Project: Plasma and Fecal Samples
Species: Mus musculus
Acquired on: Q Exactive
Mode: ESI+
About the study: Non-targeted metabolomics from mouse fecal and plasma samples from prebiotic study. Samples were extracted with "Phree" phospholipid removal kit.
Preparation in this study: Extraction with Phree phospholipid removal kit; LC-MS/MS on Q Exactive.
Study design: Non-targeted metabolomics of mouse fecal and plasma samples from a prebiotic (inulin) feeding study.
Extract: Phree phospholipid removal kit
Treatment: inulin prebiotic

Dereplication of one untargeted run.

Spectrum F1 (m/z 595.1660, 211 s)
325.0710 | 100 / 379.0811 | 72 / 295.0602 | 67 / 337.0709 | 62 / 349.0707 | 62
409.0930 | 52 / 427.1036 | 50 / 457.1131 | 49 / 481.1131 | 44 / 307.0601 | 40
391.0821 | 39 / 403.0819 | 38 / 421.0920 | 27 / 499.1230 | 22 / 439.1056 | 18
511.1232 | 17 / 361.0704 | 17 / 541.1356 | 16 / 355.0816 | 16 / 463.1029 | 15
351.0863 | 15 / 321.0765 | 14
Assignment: Neutral formula C27H30O15 ([M+H]+); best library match Vicenin 2, SMILES O=c1cc(-c2ccc(O)cc2)oc2c(C3OC(CO)C(O)C(O)C3O)c(O)c(C3OC(CO)C(O)C(O)C3O)c(O)c12. The spectrum does not separate it from 5,7-dihydroxy-3-(4-hydroxyphenyl)-6,8-bis[3,4,5-trihydroxy-6-(hydroxymethyl)oxan-2-yl]chromen-4-one (O=c1c(-c2ccc(O)cc2)coc2c(C3OC(CO)C(O)C(O)C3O)c(O)c(C3OC(CO)C(O)C(O)C3O)c(O)c12). Belongs to Phenylpropanoids and polyketides > Flavonoids.
Annotated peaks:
m/z 295.0602 C17H11O5+
m/z 307.0601 C18H11O5+
m/z 321.0765 C19H13O5+
m/z 325.0710 C18H13O6+
m/z 337.0709 C19H13O6+
m/z 351.0863 C20H15O6+
m/z 355.0816 C19H15O7+
m/z 427.1036 C22H19O9+
m/z 457.1131 C23H21O10+
m/z 463.1029 C25H19O9+
m/z 481.1131 C25H21O10+
m/z 499.1230 C25H23O11+ loss of C2H8O4
m/z 511.1232 C26H23O11+ loss of CH8O4
m/z 541.1356 C27H25O12+ loss of 3 H2O

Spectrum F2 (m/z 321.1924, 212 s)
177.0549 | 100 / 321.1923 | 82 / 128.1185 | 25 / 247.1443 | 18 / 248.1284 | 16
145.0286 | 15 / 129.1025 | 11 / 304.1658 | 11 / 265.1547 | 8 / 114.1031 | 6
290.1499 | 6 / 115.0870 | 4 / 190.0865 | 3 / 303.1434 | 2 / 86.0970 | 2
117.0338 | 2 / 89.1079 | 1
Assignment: Ion C16H25N4O3+, likely [M+H]+ of C16H24N4O3; structure open. Likely class: Cinnamic acids and derivatives.
Annotated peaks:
m/z 114.1031 C5H12N3+
m/z 128.1185 C6H14N3+
m/z 129.1025 C6H13N2O+
m/z 145.0286 C9H5O2+
m/z 177.0549 C10H9O3+
m/z 247.1443 C14H19N2O2+ loss of C2H6N2O
m/z 248.1284 C14H18NO3+ loss of C2H7N3
m/z 265.1547 C14H21N2O3+ loss of C2H4N2
m/z 290.1499 C15H20N3O3+ loss of CH5N
m/z 304.1658 C16H22N3O3+ loss of NH3
m/z 321.1923 C16H25N4O3+ (precursor)
Candidates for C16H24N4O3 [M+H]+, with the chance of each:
20% CN=C(N)NCCCCNC(=O)C=Cc1ccc(O)c(OC)c1 (in silico)
80% something else

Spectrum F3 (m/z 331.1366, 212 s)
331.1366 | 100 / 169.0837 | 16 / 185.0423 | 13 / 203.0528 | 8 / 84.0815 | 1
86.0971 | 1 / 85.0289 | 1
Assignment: Ion C13H24NaO8+, likely [M+Na]+ of C13H24O8; structure open. Likely class: Fatty Acyls.
Annotated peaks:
m/z 85.0289 C4H5O2+
m/z 169.0837 C7H14NaO3+
m/z 185.0423 C6H10NaO5+
m/z 203.0528 C6H12NaO6+
m/z 331.1366 C13H24NaO8+ (precursor)

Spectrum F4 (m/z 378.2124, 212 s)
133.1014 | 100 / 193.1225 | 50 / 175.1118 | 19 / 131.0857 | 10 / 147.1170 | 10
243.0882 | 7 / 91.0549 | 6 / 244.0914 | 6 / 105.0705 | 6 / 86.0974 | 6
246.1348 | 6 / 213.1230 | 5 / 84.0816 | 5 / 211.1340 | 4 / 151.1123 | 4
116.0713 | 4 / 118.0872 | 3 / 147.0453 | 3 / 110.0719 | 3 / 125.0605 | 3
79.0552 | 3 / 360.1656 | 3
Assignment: Ion C17H32NO8+, likely [M+NH4]+ of C17H28O8; structure open.
Annotated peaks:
m/z 91.0549 C7H7+
m/z 105.0705 C8H9+
m/z 131.0857 C10H11+
m/z 133.1014 C10H13+
m/z 147.1170 C11H15+
m/z 175.1118 C12H15O+
m/z 193.1225 C12H17O2+
m/z 211.1340 C12H19O3+
m/z 246.1348 C11H20NO5+

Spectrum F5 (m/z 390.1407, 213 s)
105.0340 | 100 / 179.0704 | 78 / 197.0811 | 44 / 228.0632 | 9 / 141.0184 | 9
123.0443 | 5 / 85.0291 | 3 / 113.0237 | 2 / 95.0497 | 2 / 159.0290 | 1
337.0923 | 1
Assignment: Ion C16H24NO10+, likely [M+NH4]+ of C16H20O10; structure open. Likely class: Organooxygen compounds.
Annotated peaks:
m/z 105.0340 C7H5O+
m/z 123.0443 C7H7O2+
m/z 141.0184 C6H5O4+
m/z 179.0704 C10H11O3+
m/z 197.0811 C10H13O4+
Candidates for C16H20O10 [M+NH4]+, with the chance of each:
30% O=C(OCC(O)COC1OC(C(=O)O)C(O)C(O)C1O)c1ccccc1
9% O=C(OCC(CO)OC1OC(C(=O)O)C(O)C(O)C1O)c1ccccc1 (in silico)
61% something else

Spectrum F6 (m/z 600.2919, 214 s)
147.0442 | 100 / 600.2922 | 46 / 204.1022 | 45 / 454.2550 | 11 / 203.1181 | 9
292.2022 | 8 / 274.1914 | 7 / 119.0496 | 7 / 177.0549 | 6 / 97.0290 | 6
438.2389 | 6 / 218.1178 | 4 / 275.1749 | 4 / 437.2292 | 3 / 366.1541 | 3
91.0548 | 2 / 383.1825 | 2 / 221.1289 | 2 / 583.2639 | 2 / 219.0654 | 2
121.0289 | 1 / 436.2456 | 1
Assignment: Ion C31H42N3O9+, likely [M+H]+ of C31H41N3O9; structure open. Likely class: Organooxygen compounds.
Annotated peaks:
m/z 97.0290 C5H5O2+
m/z 119.0496 C8H7O+
m/z 147.0442 C9H7O2+
m/z 177.0549 C10H9O3+
m/z 203.1181 C12H15N2O+
m/z 204.1022 C12H14NO2+
m/z 218.1178 C13H16NO2+
m/z 274.1914 C16H24N3O+
m/z 292.2022 C16H26N3O2+
m/z 438.2389 C25H32N3O4+
m/z 454.2550 C22H36N3O7+
m/z 600.2922 C31H42N3O9+ (precursor)

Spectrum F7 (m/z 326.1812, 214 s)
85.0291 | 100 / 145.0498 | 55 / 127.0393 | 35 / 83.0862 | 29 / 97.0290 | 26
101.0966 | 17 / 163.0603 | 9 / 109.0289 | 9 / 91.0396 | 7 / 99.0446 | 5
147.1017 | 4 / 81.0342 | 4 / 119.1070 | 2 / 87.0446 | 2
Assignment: Ion C13H28NO8+, likely [M+NH4]+ of C13H24O8; structure open. Likely class: Fatty Acyls.
Annotated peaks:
m/z 83.0862 C6H11+
m/z 85.0291 C4H5O2+
m/z 91.0396 C3H7O3+
m/z 97.0290 C5H5O2+
m/z 99.0446 C5H7O2+
m/z 101.0966 C6H13O+
m/z 109.0289 C6H5O2+
m/z 127.0393 C6H7O3+
m/z 145.0498 C6H9O4+
m/z 147.1017 C7H15O3+
m/z 163.0603 C6H11O5+

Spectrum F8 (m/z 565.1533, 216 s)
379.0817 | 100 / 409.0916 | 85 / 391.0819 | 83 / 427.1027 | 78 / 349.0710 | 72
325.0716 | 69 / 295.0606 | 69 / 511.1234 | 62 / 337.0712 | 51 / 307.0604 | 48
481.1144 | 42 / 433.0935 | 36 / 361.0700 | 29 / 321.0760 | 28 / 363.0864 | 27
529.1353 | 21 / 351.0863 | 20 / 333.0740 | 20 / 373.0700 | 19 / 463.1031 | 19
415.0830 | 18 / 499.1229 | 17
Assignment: Unknown.

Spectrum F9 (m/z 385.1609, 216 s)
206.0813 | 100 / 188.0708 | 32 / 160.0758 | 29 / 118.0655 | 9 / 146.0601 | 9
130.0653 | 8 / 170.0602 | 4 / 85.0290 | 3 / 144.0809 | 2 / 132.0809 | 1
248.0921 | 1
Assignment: Ion C17H25N2O8+, likely [M+NH4]+ of C17H21NO8; structure open. Likely class: Indoles and derivatives.
Annotated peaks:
m/z 118.0655 C8H8N+
m/z 130.0653 C9H8N+
m/z 146.0601 C9H8NO+
m/z 160.0758 C10H10NO+
m/z 188.0708 C11H10NO2+
m/z 206.0813 C11H12NO3+
Candidates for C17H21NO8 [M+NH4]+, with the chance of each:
12% O=C(O)C(Cc1c[nH]c2ccccc12)OC1OC(CO)C(O)C(O)C1O (in silico)
88% something else

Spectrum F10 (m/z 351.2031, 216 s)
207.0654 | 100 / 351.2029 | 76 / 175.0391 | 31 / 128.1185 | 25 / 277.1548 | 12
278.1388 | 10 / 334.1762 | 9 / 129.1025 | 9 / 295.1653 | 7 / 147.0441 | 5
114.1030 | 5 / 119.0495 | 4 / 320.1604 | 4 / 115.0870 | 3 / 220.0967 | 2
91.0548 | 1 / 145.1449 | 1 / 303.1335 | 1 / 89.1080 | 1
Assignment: Ion C17H27N4O4+, likely [M+H]+ of C17H26N4O4; structure open. Likely class: Cinnamic acids and derivatives.
Annotated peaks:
m/z 114.1030 C5H12N3+
m/z 119.0495 C8H7O+
m/z 128.1185 C6H14N3+
m/z 129.1025 C6H13N2O+
m/z 147.0441 C9H7O2+
m/z 175.0391 C10H7O3+
m/z 207.0654 C11H11O4+
m/z 277.1548 C15H21N2O3+ loss of C2H6N2O
m/z 278.1388 C15H20NO4+ loss of C2H7N3
m/z 295.1653 C15H23N2O4+ loss of C2H4N2
m/z 334.1762 C17H24N3O4+ loss of NH3
m/z 351.2029 C17H27N4O4+ (precursor)
Candidates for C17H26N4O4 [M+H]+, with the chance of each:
12% CNC(=N)NCCCCNC(=O)C=Cc1cc(OC)c(O)c(OC)c1 (in silico)
88% something else

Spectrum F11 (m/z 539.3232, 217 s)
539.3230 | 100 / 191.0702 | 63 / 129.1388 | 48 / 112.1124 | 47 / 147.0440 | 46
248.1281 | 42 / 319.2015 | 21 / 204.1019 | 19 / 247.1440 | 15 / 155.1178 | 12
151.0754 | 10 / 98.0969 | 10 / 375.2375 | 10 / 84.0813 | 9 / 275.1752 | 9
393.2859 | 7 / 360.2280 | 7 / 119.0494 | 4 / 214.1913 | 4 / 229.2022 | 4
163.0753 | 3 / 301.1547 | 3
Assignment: Ion C30H43N4O5+, likely [M+H]+ of C30H42N4O5; structure open.
Annotated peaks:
m/z 84.0813 C5H10N+
m/z 98.0969 C6H12N+
m/z 112.1124 C7H14N+
m/z 119.0494 C8H7O+
m/z 129.1388 C7H17N2+
m/z 147.0440 C9H7O2+
m/z 151.0754 C9H11O2+
m/z 155.1178 C8H15N2O+
m/z 163.0753 C10H11O2+
m/z 191.0702 C11H11O3+
m/z 204.1019 C12H14NO2+
m/z 214.1913 C11H24N3O+
m/z 229.2022 C11H25N4O+
m/z 247.1440 C14H19N2O2+
m/z 248.1281 C14H18NO3+
m/z 275.1752 C16H23N2O2+
m/z 301.1547 C17H21N2O3+
m/z 319.2015 C18H27N2O3+
m/z 360.2280 C20H30N3O3+
m/z 393.2859 C21H37N4O3+
m/z 539.3230 C30H43N4O5+ (precursor)
Candidates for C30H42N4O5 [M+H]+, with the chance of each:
13% COc1ccc(C=CC(=O)N2CCCCNCCCNC(c3ccc(O)cc3)CC(=O)NCCC2)cc1OC (in silico)
87% something else

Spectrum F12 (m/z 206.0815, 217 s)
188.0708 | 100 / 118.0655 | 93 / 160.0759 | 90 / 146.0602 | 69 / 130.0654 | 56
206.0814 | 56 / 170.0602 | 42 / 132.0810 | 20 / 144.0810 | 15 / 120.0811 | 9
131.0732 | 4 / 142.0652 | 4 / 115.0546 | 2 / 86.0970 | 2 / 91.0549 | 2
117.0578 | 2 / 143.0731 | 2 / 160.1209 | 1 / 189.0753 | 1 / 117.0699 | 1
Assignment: [M+H]+ of Indolelactic acid (C11H11NO3); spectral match. c12ccccc1[nH]cc2CC(O)C(=O)O. Belongs to Indoles and derivatives. Possibly an in-source product of F9.
Annotated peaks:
m/z 115.0546 C9H7+ loss of C2H5NO3
m/z 118.0655 C8H8N+ from *c1c[nH]c2ccccc12
m/z 130.0654 C9H8N+ indolylmethyl (quinolinium)
m/z 132.0810 C9H10N+ from *Cc1c[nH]c2ccccc12
m/z 142.0652 C10H8N+ loss of CH2O2 + H2O
m/z 144.0810 C10H10N+ loss of CH2O3
m/z 146.0602 C9H8NO+ loss of C2H4O2
m/z 160.0759 C10H10NO+ loss of CH2O2
m/z 170.0602 C11H8NO+ loss of 2 H2O
m/z 188.0708 C11H10NO2+ loss of H2O
m/z 206.0814 C11H12NO3+ (precursor)

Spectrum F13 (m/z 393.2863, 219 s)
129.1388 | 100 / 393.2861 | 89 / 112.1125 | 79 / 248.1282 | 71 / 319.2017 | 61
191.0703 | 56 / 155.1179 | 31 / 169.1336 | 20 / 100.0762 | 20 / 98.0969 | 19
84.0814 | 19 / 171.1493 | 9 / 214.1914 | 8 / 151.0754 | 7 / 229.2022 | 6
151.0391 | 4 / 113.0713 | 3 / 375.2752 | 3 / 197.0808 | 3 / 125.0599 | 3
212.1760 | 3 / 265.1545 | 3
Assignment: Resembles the [M+H]+ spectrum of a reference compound (CCc1ccc(C(=O)NCCCNCCCCNCCCN)cc1, m/z 335.2805); the precursor differs by +C2H2O2. Formula C21H36N4O3, [M+H]+. The scaffold is a hypothesis.
Annotated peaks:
m/z 112.1125 C7H14N+
m/z 129.1388 C7H17N2+
m/z 191.0703 C11H11O3+
m/z 248.1282 C14H18NO3+
m/z 319.2017 C18H27N2O3+ loss of C3H10N2
m/z 375.2752 C21H35N4O2+ loss of H2O
m/z 393.2861 C21H37N4O3+ (precursor)

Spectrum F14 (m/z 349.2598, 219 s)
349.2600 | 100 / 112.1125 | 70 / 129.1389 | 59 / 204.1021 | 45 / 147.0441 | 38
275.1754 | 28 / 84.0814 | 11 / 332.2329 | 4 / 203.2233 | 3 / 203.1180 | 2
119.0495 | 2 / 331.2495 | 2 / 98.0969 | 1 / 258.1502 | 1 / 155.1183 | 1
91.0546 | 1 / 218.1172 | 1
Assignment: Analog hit: a known compound | CCc1ccc(C(=O)NCCCNCCCCNCCCN)cc1 | [M+H]+ | delta +13.9793 | +O -H2. So [M+H]+ of C19H32N4O2. Suggests CH2 oxidized to a carbonyl.
Annotated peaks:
m/z 112.1125 C7H14N+
m/z 119.0495 C8H7O+
m/z 129.1389 C7H17N2+
m/z 147.0441 C9H7O2+
m/z 203.1180 C12H15N2O+
m/z 204.1021 C12H14NO2+
m/z 275.1754 C16H23N2O2+ loss of C3H10N2
m/z 331.2495 C19H31N4O+ loss of H2O
m/z 349.2600 C19H33N4O2+ (precursor)

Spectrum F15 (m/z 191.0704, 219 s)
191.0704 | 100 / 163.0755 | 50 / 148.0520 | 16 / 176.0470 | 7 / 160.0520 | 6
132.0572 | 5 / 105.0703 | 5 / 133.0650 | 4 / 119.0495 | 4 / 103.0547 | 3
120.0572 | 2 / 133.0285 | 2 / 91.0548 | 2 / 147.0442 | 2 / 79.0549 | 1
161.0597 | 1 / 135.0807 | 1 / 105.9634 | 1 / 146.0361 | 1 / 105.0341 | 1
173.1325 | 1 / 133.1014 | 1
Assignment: Ion formula C11H11O3+; adduct and structure open. Likely class: Cinnamic acids and derivatives.
Annotated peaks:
m/z 103.0547 C8H7+ loss of C3H4O3
m/z 105.0703 C8H9+ loss of C3H2O3
m/z 119.0495 C8H7O+ loss of C3H4O2
m/z 133.0285 C8H5O2+ loss of C3H6O
m/z 133.0650 C9H9O+ loss of C2H2O2
m/z 148.0520 C9H8O2+•
m/z 160.0520 C10H8O2+•
m/z 163.0755 C10H11O2+ loss of CO
m/z 176.0470 C10H8O3+•
m/z 191.0704 C11H11O3+ (precursor)

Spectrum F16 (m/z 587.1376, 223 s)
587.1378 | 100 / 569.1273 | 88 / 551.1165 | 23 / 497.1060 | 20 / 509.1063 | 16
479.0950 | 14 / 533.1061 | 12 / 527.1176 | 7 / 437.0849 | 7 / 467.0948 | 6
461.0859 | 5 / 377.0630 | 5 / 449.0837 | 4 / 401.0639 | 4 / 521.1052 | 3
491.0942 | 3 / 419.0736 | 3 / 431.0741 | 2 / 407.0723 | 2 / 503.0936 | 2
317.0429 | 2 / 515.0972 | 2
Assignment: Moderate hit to Schaftoside, O=c1cc(-c2ccc(O)cc2)oc2c(C3OCC(O)C(O)C3O)c(O)c(C3OC(CO)C(O)C(O)C3O)c(O)c12; C26H28O14 as [M+Na]+. The formula is firmer than the structure. Could also be Isoschaftoside (O=c1cc(-c2ccc(O)cc2)oc2c(C3OC(CO)C(O)C(O)C3O)c(O)c(C3OCC(O)C(O)C3O)c(O)c12). Compound class: Phenylpropanoids and polyketides > Flavonoids.
Annotated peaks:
m/z 377.0630 C19H14NaO7+
m/z 419.0736 C21H16NaO8+
m/z 437.0849 C21H18NaO9+
m/z 449.0837 C22H18NaO9+
m/z 467.0948 C22H20NaO10+
m/z 479.0950 C23H20NaO10+
m/z 497.1060 C23H22NaO11+ loss of C3H6O3
m/z 509.1063 C24H22NaO11+ loss of C2H6O3
m/z 527.1176 C24H24NaO12+ loss of C2H4O2
m/z 569.1273 C26H26NaO13+ loss of H2O
m/z 587.1378 C26H28NaO14+ (precursor)

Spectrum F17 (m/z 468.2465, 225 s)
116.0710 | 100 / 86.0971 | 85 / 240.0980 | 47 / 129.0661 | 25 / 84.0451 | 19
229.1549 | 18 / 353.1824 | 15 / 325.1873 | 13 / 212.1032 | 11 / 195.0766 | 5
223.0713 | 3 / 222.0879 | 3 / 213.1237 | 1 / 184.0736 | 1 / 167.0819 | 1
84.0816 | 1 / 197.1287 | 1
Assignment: Ion C21H34N5O7+, likely [M+H]+ of C21H33N5O7; structure open. Likely class: Polypeptides.
Annotated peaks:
m/z 84.0451 C4H6NO+
m/z 86.0971 C5H12N+
m/z 116.0710 C5H10NO2+
m/z 129.0661 C5H9N2O2+
m/z 195.0766 C9H11N2O3+
m/z 212.1032 C9H14N3O3+
m/z 229.1549 C11H21N2O3+
m/z 240.0980 C10H14N3O4+
m/z 325.1873 C15H25N4O4+
m/z 353.1824 C16H25N4O5+
Candidates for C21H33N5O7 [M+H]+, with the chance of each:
19% CCC(C)C(NC(=O)C(CCC(N)=O)NC(=O)C1CCC(=O)N1)C(=O)N1CCCC1C(=O)O (in silico)
81% something else

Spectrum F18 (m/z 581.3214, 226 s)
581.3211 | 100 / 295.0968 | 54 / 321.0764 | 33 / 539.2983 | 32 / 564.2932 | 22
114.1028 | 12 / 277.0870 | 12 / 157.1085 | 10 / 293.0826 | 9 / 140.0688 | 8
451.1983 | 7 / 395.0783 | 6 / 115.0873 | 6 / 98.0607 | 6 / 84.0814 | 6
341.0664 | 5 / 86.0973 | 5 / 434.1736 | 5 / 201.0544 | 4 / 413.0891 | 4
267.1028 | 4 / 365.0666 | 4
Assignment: Ion C29H41N8O5+, likely [M+H]+ of C29H40N8O5; structure open. Likely class: 2-arylbenzofuran flavonoids.
Annotated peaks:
m/z 84.0814 C5H10N+
m/z 86.0973 C5H12N+
m/z 98.0607 C5H8NO+
m/z 114.1028 C5H12N3+
m/z 115.0873 C5H11N2O+
m/z 157.1085 C6H13N4O+
m/z 201.0544 C12H9O3+
m/z 267.1028 C17H15O3+
m/z 277.0870 C18H13O3+
m/z 295.0968 C18H15O4+
m/z 321.0764 C19H13O5+
m/z 434.1736 C24H24N3O5+
m/z 451.1983 C24H27N4O5+
m/z 539.2983 C28H39N6O5+ loss of CH2N2
m/z 564.2932 C29H38N7O5+ loss of NH3
m/z 581.3211 C29H41N8O5+ (precursor)
Candidates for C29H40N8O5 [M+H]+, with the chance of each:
46% Hordatine B, COc1cc(C=CC(=O)NCCCCNC(=N)N)cc2c1OC(c1ccc(O)cc1)C2C(=O)NCCCCNC(=N)N
4% COc1cc(C2Oc3ccc(C=CC(=O)NCCCCNC(=N)N)cc3C2C(=O)NCCCCNC(=N)N)ccc1O (in silico)
50% something else

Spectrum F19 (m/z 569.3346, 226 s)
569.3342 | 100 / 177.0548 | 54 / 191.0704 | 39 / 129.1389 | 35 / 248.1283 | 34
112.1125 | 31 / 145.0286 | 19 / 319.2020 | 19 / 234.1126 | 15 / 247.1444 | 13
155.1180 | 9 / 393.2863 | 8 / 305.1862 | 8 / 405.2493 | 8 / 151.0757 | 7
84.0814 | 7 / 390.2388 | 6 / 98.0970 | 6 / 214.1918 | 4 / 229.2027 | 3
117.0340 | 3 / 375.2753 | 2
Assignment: Ion C31H45N4O6+, likely [M+H]+ of C31H44N4O6; structure open. Likely class: Cinnamic acids and derivatives.
Annotated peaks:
m/z 84.0814 C5H10N+
m/z 98.0970 C6H12N+
m/z 112.1125 C7H14N+
m/z 117.0340 C8H5O+
m/z 129.1389 C7H17N2+
m/z 145.0286 C9H5O2+
m/z 151.0757 C9H11O2+
m/z 155.1180 C8H15N2O+
m/z 177.0548 C10H9O3+
m/z 191.0704 C11H11O3+
m/z 214.1918 C11H24N3O+
m/z 229.2027 C11H25N4O+
m/z 234.1126 C13H16NO3+
m/z 247.1444 C14H19N2O2+
m/z 248.1283 C14H18NO3+
m/z 305.1862 C17H25N2O3+
m/z 319.2020 C18H27N2O3+
m/z 390.2388 C21H32N3O4+
m/z 393.2863 C21H37N4O3+
m/z 405.2493 C21H33N4O4+
m/z 569.3342 C31H45N4O6+ (precursor)
Candidates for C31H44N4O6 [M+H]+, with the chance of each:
6% COc1cc(C=CC(=O)N(CCCN)CCCCNCCCNC(=O)C=Cc2ccc(OC)c(OC)c2)ccc1O (in silico)
5% COc1cc(C=CC(=O)N(CCCN)CCCCN(CCCN)C(=O)C=Cc2ccc(OC)c(OC)c2)ccc1O (in silico)
89% something else

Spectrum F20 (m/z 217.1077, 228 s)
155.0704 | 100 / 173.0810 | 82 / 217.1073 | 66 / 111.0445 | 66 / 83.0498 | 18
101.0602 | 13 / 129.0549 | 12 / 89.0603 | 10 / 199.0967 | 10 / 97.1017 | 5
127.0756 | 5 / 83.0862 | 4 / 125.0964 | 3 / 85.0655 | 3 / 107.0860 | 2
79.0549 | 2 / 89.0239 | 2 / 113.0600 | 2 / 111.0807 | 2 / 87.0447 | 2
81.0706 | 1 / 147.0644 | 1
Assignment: Ion formula C10H17O5+; adduct and structure open.
Annotated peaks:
m/z 83.0498 C5H7O+
m/z 89.0603 C4H9O2+
m/z 97.1017 C7H13+
m/z 101.0602 C5H9O2+
m/z 111.0445 C6H7O2+
m/z 127.0756 C7H11O2+ loss of C3H6O3
m/z 129.0549 C6H9O3+ loss of C4H8O2
m/z 155.0704 C8H11O3+ loss of C2H6O2
m/z 173.0810 C8H13O4+ loss of C2H4O
m/z 199.0967 C10H15O4+ loss of H2O
m/z 217.1073 C10H17O5+ (precursor)

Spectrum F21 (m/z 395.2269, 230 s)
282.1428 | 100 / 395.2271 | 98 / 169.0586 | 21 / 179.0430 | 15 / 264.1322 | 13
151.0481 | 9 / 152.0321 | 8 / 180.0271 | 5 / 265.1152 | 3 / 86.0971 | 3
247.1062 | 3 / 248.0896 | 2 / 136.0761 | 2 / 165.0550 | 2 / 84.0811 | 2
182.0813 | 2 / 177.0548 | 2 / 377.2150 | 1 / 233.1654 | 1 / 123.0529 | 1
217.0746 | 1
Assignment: Ion C17H32N4NaO5+, likely [M+Na]+ of C17H32N4O5; structure open.
Annotated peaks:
m/z 151.0481 C5H8N2NaO2+
m/z 152.0321 C5H7NNaO3+
m/z 169.0586 C5H10N2NaO3+
m/z 179.0430 C6H8N2NaO3+
m/z 180.0271 C6H7NNaO4+
m/z 264.1322 C11H19N3NaO3+
m/z 282.1428 C11H21N3NaO4+
m/z 395.2271 C17H32N4NaO5+ (precursor)

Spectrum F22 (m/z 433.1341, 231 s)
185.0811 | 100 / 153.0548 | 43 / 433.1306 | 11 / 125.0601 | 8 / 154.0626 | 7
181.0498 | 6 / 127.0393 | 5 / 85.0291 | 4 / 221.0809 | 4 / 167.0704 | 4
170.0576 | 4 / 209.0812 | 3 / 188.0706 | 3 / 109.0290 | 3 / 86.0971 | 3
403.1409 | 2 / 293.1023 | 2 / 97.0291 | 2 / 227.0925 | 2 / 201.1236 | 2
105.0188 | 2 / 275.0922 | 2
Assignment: Ion C18H25O12+, likely [M+H]+ of C18H24O12; structure open.
Annotated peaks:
m/z 85.0291 C4H5O2+
m/z 125.0601 C7H9O2+
m/z 127.0393 C6H7O3+
m/z 153.0548 C8H9O3+
m/z 167.0704 C9H11O3+
m/z 181.0498 C9H9O4+
m/z 185.0811 C9H13O4+
m/z 221.0809 C12H13O4+
m/z 433.1306 C18H25O12+ (precursor)
Candidates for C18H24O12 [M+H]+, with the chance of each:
23% COc1cc(OC2OC(COC(=O)CC(=O)O)C(O)C(O)C2O)cc(OC)c1OC (in silico)
77% something else

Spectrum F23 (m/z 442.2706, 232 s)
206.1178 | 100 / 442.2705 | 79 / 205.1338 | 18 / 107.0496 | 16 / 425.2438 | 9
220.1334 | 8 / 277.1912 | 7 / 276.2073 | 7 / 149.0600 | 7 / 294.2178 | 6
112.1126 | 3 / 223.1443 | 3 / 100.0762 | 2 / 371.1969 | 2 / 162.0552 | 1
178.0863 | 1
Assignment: Ion C25H36N3O4+, likely [M+H]+ of C25H35N3O4; structure open. Likely class: Phenols.
Annotated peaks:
m/z 107.0496 C7H7O+
m/z 149.0600 C9H9O2+
m/z 205.1338 C12H17N2O+
m/z 206.1178 C12H16NO2+
m/z 220.1334 C13H18NO2+
m/z 276.2073 C16H26N3O+
m/z 277.1912 C16H25N2O2+
m/z 294.2178 C16H28N3O2+
m/z 425.2438 C25H33N2O4+ loss of NH3
m/z 442.2705 C25H36N3O4+ (precursor)
Candidates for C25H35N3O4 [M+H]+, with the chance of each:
11% NCCCCN(CCCNC(=O)CCc1ccc(O)cc1)C(=O)CCc1ccc(O)cc1 (in silico)
5% O=C(CCc1ccc(O)cc1)NCCCCNCCCNC(=O)CCc1ccc(O)cc1 (in silico)
84% something else

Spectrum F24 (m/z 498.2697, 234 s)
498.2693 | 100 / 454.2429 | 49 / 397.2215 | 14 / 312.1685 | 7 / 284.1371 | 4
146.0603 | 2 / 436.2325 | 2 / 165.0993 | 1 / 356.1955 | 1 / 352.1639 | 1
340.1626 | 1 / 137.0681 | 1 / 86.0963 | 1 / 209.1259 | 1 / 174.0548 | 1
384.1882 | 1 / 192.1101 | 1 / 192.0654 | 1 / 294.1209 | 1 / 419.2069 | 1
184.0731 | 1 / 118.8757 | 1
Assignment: Ion C24H37N5NaO5+, likely [M+Na]+ of C24H37N5O5; structure open.
Annotated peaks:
m/z 146.0603 C9H8NO+
m/z 397.2215 C20H30N4NaO3+
m/z 436.2325 C22H31N5NaO3+ loss of C2H6O2
m/z 454.2429 C22H33N5NaO4+ loss of C2H4O
m/z 498.2693 C24H37N5NaO5+ (precursor)

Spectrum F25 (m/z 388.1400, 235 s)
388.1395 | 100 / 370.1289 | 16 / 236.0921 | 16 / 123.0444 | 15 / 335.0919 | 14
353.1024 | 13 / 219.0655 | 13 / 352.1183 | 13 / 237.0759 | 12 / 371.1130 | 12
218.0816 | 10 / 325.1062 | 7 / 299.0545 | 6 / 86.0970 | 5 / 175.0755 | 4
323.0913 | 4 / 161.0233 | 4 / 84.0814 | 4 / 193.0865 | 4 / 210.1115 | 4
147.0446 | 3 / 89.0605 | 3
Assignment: Ion formula probably C20H22NO7+.
Annotated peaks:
m/z 89.0605 C4H9O2+
m/z 123.0444 C7H7O2+
m/z 147.0446 C9H7O2+
m/z 161.0233 C9H5O3+
m/z 175.0755 C11H11O2+
m/z 193.0865 C11H13O3+
m/z 218.0816 C12H12NO3+
m/z 219.0655 C12H11O4+
m/z 236.0921 C12H14NO4+
m/z 237.0759 C12H13O5+
m/z 299.0545 C16H11O6+ loss of C4H11NO
m/z 323.0913 C19H15O5+ loss of CH7NO2
m/z 325.1062 C19H17O5+ loss of CH5NO2
m/z 335.0919 C20H15O5+ loss of 2 H2O + NH3
m/z 352.1183 C20H18NO5+ loss of 2 H2O
m/z 353.1024 C20H17O6+ loss of H2O + NH3
m/z 370.1289 C20H20NO6+ loss of H2O
m/z 371.1130 C20H19O7+ loss of NH3
m/z 388.1395 C20H22NO7+ (precursor)
